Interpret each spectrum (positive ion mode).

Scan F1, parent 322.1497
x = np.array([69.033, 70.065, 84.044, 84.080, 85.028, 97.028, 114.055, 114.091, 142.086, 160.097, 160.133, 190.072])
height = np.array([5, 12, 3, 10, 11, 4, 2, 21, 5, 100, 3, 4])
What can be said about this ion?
The ion is C13H24NO8+. (p = 1.00). Retention 50 s.
Peaks: 69.033 C4H5O+; 70.065 C4H8N+; 84.080 C5H10N+; 85.028 C4H5O2+; 97.028 C5H5O2+; 114.091 C6H12NO+; 142.086 C7H12NO2+; 160.097 C7H14NO3+

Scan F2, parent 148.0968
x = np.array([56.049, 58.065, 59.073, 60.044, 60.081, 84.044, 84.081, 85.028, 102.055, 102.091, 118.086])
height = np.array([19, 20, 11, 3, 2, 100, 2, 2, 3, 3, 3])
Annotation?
The ion is C6H14NO3+. (p = 1.00). Retention 50 s.
Peaks: 56.049 C3H6N+ (C3H8O3 lost); 58.065 C3H8N+ (C3H6O3 lost); 84.044 C4H6NO+ (C2H8O2 lost)

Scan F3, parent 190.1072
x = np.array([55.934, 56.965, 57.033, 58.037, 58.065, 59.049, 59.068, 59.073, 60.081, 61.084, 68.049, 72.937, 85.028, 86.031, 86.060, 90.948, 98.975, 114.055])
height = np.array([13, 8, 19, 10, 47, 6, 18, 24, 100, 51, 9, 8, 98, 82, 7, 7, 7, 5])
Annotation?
The ion is C8H16NO4+. (p = 1.00). Retention 51 s.
Peaks: 57.033 C3H5O+; 58.065 C3H8N+; 59.049 C3H7O+; 60.081 C3H10N+; 68.049 C4H6N+; 85.028 C4H5O2+; 86.060 C4H8NO+; 114.055 C5H8NO2+ (C3H8O2 lost)

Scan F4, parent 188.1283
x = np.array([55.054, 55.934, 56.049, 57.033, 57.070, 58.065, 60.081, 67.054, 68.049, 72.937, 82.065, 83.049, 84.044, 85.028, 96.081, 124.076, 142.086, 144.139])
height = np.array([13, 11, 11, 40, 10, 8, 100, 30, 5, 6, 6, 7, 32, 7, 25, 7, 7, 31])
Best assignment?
The ion is C9H18NO3+. (p = 1.00). Retention 52 s.
Peaks: 55.054 C4H7+; 56.049 C3H6N+; 57.033 C3H5O+; 57.070 C4H9+; 58.065 C3H8N+; 60.081 C3H10N+; 67.054 C5H7+; 68.049 C4H6N+; 82.065 C5H8N+; 83.049 C5H7O+; 84.044 C4H6NO+; 85.028 C4H5O2+; 96.081 C6H10N+ (C3H8O3 lost); 124.076 C7H10NO+ (C2H8O2 lost); 142.086 C7H12NO2+ (C2H6O lost); 144.139 C8H18NO+ (CO2 lost)

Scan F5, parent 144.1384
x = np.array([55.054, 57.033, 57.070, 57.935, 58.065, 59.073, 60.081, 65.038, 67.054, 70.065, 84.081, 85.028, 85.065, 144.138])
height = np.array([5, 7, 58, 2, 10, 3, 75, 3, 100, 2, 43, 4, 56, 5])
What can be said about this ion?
The ion is C8H18NO+. (p = 1.00). Retention 52 s.
Peaks: 55.054 C4H7+ (C4H11NO lost); 57.033 C3H5O+ (C5H13N lost); 57.070 C4H9+ (C4H9NO lost); 58.065 C3H8N+ (C5H10O lost); 60.081 C3H10N+ (C5H8O lost); 67.054 C5H7+ (C3H11NO lost); 84.081 C5H10N+ (C3H8O lost); 85.065 C5H9O+ (C3H9N lost); 144.138 precursor

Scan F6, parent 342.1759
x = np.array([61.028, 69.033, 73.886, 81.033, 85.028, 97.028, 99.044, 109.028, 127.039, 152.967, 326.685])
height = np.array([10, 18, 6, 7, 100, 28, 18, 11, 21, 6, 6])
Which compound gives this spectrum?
Ion formula probably C13H28NO9+. (p = 0.52). Retention 54 s.
Possible structures for C13H24O9 [M+NH4]+ (probability): COC1C(O)OC(CO)C(O)C1OC1OC(C)C(O)CC1O 0.26; COC1OC(CO)C(O)C(OC2OC(C)C(O)CC2O)C1O 0.07; other 0.67
Peaks: 61.028 C2H5O2+; 69.033 C4H5O+; 81.033 C5H5O+; 85.028 C4H5O2+; 97.028 C5H5O2+; 99.044 C5H7O2+; 109.028 C6H5O2+; 127.039 C6H7O3+; 152.967 C2HO8+

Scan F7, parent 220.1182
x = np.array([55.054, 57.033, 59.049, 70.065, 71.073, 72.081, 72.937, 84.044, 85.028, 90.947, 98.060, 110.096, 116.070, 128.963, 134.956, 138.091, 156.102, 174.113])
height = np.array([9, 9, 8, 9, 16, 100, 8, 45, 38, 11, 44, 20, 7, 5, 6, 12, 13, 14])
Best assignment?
Likely formula C9H17NO5 ([M+H]+, ion C9H18NO5+). Class: Carboxylic acids and derivatives. (p = 0.97). Retention 56 s.
Peaks: 55.054 C4H7+; 57.033 C3H5O+; 59.049 C3H7O+; 70.065 C4H8N+; 72.081 C4H10N+; 84.044 C4H6NO+; 85.028 C4H5O2+; 98.060 C5H8NO+; 110.096 C7H12N+; 116.070 C5H10NO2+; 138.091 C8H12NO+ (CH6O4 lost); 156.102 C8H14NO2+ (CH2O2 + H2O lost); 174.113 C8H16NO3+ (CH2O2 lost)

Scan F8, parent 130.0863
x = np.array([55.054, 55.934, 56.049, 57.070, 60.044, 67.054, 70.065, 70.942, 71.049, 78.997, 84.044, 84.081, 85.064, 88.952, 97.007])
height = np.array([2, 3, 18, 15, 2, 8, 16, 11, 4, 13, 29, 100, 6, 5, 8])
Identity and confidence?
The ion is C6H12NO2+. (p = 1.00). Retention 57 s.
Possible structures for C6H11NO2 [M+H]+ (probability): cycloleucine, NC1(C(=O)O)CCCC1 0.21; Pipecolic acid, O=C(O)C1CCCCN1 0.06; Coronamic acid, CCC1CC1(N)C(=O)O 0.04; other 0.69
Peaks: 56.049 C3H6N+ (C3H6O2 lost); 57.070 C4H9+ (C2H3NO2 lost); 67.054 C5H7+ (CH5NO2 lost); 70.065 C4H8N+ (C2H4O2 lost); 84.044 C4H6NO+ (C2H6O lost); 84.081 C5H10N+ (CH2O2 lost); 85.064 C5H9O+ (CH3NO lost)

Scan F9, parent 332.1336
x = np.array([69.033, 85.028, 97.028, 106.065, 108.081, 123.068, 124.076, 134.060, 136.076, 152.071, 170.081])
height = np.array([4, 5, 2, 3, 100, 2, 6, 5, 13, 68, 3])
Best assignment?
The ion is C14H22NO8+. Class: Pyridines and derivatives. (p = 1.00). Retention 57 s.
Peaks: 85.028 C4H5O2+; 108.081 C7H10N+; 124.076 C7H10NO+; 134.060 C8H8NO+; 136.076 C8H10NO+; 152.071 C8H10NO2+

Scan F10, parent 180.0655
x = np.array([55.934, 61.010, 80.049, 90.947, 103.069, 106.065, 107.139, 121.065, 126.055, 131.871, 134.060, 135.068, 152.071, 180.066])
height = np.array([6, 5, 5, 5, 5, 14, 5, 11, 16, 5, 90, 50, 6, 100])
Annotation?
Likely formula C9H9NO3 ([M+H]+, ion C9H10NO3+). (p = 0.87). Retention 57 s.
Peaks: 80.049 C5H6N+; 106.065 C7H8N+ (C2H2O3 lost); 121.065 C8H9O+ (CHNO2 lost); 126.055 C6H8NO2+ (C3H2O lost); 134.060 C8H8NO+ (CH2O2 lost); 135.068 C8H9NO+•; 152.071 C8H10NO2+ (CO lost); 180.066 precursor

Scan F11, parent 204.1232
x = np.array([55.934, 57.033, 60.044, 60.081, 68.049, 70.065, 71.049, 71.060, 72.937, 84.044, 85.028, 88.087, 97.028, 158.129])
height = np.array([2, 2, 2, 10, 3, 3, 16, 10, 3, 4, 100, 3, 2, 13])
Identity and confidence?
The ion is C9H18NO4+. Class: Carboxylic acids and derivatives. (p = 1.00). Retention 58 s.
Peaks: 60.081 C3H10N+; 71.049 C4H7O+; 84.044 C4H6NO+; 85.028 C4H5O2+

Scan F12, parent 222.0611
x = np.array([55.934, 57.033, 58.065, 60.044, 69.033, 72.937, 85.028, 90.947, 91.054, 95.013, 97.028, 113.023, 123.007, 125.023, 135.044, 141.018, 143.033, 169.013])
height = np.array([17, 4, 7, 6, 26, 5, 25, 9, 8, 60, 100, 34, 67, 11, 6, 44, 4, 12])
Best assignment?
Likely formula C7H8O7 ([M+NH4]+, ion C7H12NO7+). (p = 0.98). Retention 59 s.
Peaks: 57.033 C3H5O+; 69.033 C4H5O+; 85.028 C4H5O2+; 95.013 C5H3O2+; 97.028 C5H5O2+; 113.023 C5H5O3+; 125.023 C6H5O3+ (CH7NO4 lost); 141.018 C6H5O4+ (CH7NO3 lost); 143.033 C6H7O4+ (CH5NO3 lost); 169.013 C7H5O5+ (2 H2O + NH3 lost)

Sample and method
Species: Piper
Acquired on: Orbitrap ID-X
Preparation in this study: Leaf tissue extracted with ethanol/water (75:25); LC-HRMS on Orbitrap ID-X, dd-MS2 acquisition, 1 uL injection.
Material: leaf
Method: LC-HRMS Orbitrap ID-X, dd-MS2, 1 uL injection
Extract: ethanol/water 75:25
Title: Piper Plants LC-HRMS Screening
